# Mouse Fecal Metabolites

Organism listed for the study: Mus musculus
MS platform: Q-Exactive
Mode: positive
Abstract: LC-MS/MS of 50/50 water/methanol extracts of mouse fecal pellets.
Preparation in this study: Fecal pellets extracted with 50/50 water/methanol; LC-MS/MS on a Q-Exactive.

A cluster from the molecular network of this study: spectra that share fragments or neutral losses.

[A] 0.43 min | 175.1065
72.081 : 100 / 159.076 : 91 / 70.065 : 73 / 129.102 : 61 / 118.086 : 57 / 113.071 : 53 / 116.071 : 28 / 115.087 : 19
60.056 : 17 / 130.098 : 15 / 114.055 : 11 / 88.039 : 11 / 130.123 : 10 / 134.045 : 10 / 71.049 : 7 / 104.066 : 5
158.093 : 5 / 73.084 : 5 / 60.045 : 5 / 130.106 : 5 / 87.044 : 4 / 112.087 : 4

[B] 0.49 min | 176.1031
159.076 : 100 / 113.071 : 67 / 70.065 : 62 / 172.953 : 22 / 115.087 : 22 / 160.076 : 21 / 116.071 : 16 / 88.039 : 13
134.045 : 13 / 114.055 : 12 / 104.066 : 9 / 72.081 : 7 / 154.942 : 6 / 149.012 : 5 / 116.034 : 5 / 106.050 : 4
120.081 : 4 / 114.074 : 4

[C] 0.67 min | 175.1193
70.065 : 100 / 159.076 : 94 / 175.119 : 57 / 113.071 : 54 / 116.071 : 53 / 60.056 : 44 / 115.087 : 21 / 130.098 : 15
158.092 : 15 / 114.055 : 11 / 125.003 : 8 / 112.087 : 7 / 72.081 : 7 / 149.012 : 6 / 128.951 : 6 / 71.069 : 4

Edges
C to B: +0.984, +O -HN
A to B: +0.997, +N -CH

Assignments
B: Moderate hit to Citrulline, NC(=O)NCCCC(N)C(=O)O; C6H13N3O3 as [M+H]+. The formula is firmer than the structure.
C: The ion is C6H15N4O2+.
A: Level 3: C7H14N2O3 | [M+H]+ | Gly-Val or isomer | CC(C)C(NC(=O)CN)C(=O)O
